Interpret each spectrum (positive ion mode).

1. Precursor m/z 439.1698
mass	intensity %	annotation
439.170	100	C20H27N2O9+ (precursor)
160.074	54	C10H10NO+
148.074	17	C9H10NO+
191.116	8	C11H15N2O+
202.087	7
161.078	6
127.037	4	C6H7O3+
395.182	3
188.068	3	C11H10NO2+
190.086	3	C11H12NO2+
408.129	2	C19H22NO9+ loss of CH5N
132.081	2	C9H10N+
205.096	2
85.028	2
Identity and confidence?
Ion C20H27N2O9+, likely [M+H]+ of C20H26N2O9; structure open. Observed at 1.3 min.
Ranked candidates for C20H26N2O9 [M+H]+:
CNCCc1c[nH]c2ccc(OC3OC(COC(=O)CC(=O)O)C(O)C(O)C3O)cc12 (in silico) (0.18)
something else (0.82)

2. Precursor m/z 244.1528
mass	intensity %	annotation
244.153	100	C12H22NO4+ (precursor)
85.027	45	C4H5O2+ loss of C8H17NO2
185.080	41	C9H13O4+ loss of C3H9N
189.050	13
147.041	10
83.048	7	C5H7O+ loss of C7H15NO3
177.054	5
219.053	5
201.049	5
101.057	5
144.097	4
150.025	4
186.014	4
186.081	4
What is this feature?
Composition C12H22NO4+; not identified further. Class: Fatty Acyls. Observed at 1.5 min.

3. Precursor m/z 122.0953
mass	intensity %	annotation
105.069	100	C8H9+ loss of NH3
122.095	83	C8H12N+ (precursor)
106.071	11
Best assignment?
Composition C8H12N+; not identified further. Observed at 1.1 min.

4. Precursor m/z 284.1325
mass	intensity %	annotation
145.048	100	C6H9O4+ loss of C4H13NO4
163.058	94	C6H11O5+ loss of C4H11NO3
85.028	49	C4H5O2+ loss of C6H17NO6
127.038	27	C6H7O3+ loss of C4H15NO5
267.107	25	C10H19O8+ loss of NH3
152.056	24
97.027	14	C5H5O2+ loss of C5H17NO6
284.131	12	C10H22NO8+ (precursor)
203.021	11
105.053	9	C4H9O3+ loss of C6H13NO5
180.086	9	C6H14NO5+ loss of C4H8O3
91.038	9	C3H7O3+ loss of C7H15NO5
87.043	8	C4H7O2+ loss of C6H15NO6
185.010	6
Best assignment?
Ion C10H22NO8+, likely [M+NH4]+ of C10H18O8; structure open. Observed at 0.6 min.

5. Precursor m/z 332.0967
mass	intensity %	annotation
105.032	100	C7H5O+
297.060	52	C13H13O8+ loss of H2O + NH3
279.050	33
123.042	19	C7H7O2+
315.067	12	C13H15O9+ loss of NH3
149.061	11
147.030	6
193.029	6
106.036	5
205.065	5
168.047	5
165.039	5	C5H9O6+ loss of C8H9NO3
239.026	4
330.071	4
What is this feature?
Ion C13H18NO9+, likely [M+NH4]+ of C13H14O9; structure open. Observed at 1.2 min.
Ranked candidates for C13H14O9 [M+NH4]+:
2-benzoyloxy-3,4,5-trihydroxyhexanedioic acid, O=C(OC(C(=O)O)C(O)C(O)C(O)C(=O)O)c1ccccc1 (0.50)
O=C(OC(C(O)C(=O)O)C(O)C(O)C(=O)O)c1ccccc1 (in silico) (0.04)
something else (0.46)

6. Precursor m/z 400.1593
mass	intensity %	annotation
400.159	100	C18H26NO9+ (precursor)
121.064	30	C8H9O+
152.105	15	C9H14NO+
356.171	5
268.076	3
105.031	3	C7H5O+
81.033	2	C5H5O+
127.037	2	C6H7O3+
147.040	2
122.066	2
380.129	2
314.158	2	C15H24NO6+ loss of C3H2O3
197.012	2
319.086	2
Annotation?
Ion C18H26NO9+, likely [M+H]+ of C18H25NO9; structure open. Observed at 1.2 min.
Ranked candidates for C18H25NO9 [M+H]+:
CNCCc1ccc(OC2OC(COC(=O)CC(=O)O)C(O)C(O)C2O)cc1 (in silico) (0.22)
something else (0.78)

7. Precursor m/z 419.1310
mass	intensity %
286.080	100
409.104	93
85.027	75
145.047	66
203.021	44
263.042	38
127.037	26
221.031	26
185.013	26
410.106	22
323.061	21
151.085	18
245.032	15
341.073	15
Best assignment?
No annotation. Observed at 0.6 min.

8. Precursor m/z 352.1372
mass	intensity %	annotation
352.137	100	C17H22NO7+ (precursor)
190.084	35	C11H12NO2+ loss of C6H10O5
144.079	3	C10H10N+
191.087	3
350.124	1
173.083	1
160.072	1
What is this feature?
Ion C17H22NO7+, likely [M+H]+ of C17H21NO7; structure open. Observed at 1.5 min.
Ranked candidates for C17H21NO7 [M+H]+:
Cn1c(=O)cc(COC2OC(CO)C(O)C(O)C2O)c2ccccc21 (in silico) (0.09)
Cn1c(COC2OC(CO)C(O)C(O)C2O)cc(=O)c2ccccc21 (in silico) (0.08)
something else (0.83)

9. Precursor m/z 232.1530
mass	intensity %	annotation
232.153	100	C11H22NO4+ (precursor)
85.028	30	C4H5O2+ loss of C7H17NO2
173.079	12	C8H13O4+ loss of C3H9N
144.104	5
147.045	4
177.005	3
112.083	3
153.127	2	C10H17O+ loss of CH5NO3
142.035	2
158.047	2
158.996	2
174.053	2
184.968	2
191.037	2
Annotation?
Composition C11H22NO4+; not identified further. Observed at 1.1 min.

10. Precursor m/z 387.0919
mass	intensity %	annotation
177.053	100	C10H9O3+
145.027	16	C9H5O2+
178.056	11
147.042	5	C9H7O2+
149.058	3
134.034	3
207.064	3
121.064	2
385.153	2
Identity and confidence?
Ion C16H19O11+, likely [M+H]+ of C16H18O11; structure open. Observed at 1.6 min.
Ranked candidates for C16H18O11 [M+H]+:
O-Feruloylgalactaric acid, COc1cc(C=CC(=O)OC(C(=O)O)C(O)C(O)C(O)C(=O)O)ccc1O (0.30)
something else (0.70)

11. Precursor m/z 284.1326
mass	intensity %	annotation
145.048	100	C6H9O4+ loss of C4H13NO4
163.059	81	C6H11O5+ loss of C4H11NO3
85.027	71	C4H5O2+ loss of C6H17NO6
152.055	60	C4H10NO5+ loss of C6H12O3
127.038	41	C6H7O3+ loss of C4H15NO5
267.105	34	C10H19O8+ loss of NH3
105.054	18	C4H9O3+ loss of C6H13NO5
97.027	15	C5H5O2+ loss of C5H17NO6
203.022	14
284.135	12
180.087	10
146.053	9
179.019	8
221.032	8
Identity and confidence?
Composition C10H22NO8+; not identified further. Observed at 0.6 min.

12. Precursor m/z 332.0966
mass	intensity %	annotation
105.032	100	C7H5O+
297.057	36	C13H13O8+ loss of H2O + NH3
279.050	18
209.082	9
315.071	7
123.042	6	C7H7O2+
106.037	6
147.028	5	C5H7O5+ loss of C8H11NO4
149.057	5	C9H9O2+ loss of C4H9NO7
269.064	5	C12H13O7+ loss of CH5NO2
193.026	4
266.995	4
330.096	4
167.071	3
What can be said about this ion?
Ion C13H18NO9+, likely [M+NH4]+ of C13H14O9; structure open. Observed at 1.6 min.
Ranked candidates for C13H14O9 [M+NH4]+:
2-benzoyloxy-3,4,5-trihydroxyhexanedioic acid, O=C(OC(C(=O)O)C(O)C(O)C(O)C(=O)O)c1ccccc1 (0.50)
O=C(OC(C(O)C(=O)O)C(O)C(O)C(=O)O)c1ccccc1 (in silico) (0.04)
something else (0.46)

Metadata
Species: Citrus sinensis
Acquired on: maXis 4G
Preparation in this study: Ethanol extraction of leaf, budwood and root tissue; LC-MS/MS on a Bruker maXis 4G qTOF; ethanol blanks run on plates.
Disease rating: 2.5
Strain: Parson Brown scion
Extract: ethanol
Genotype: rootstock Sour Orange
Material: Roots
Health: Survivor
Setting: orchard grove
Data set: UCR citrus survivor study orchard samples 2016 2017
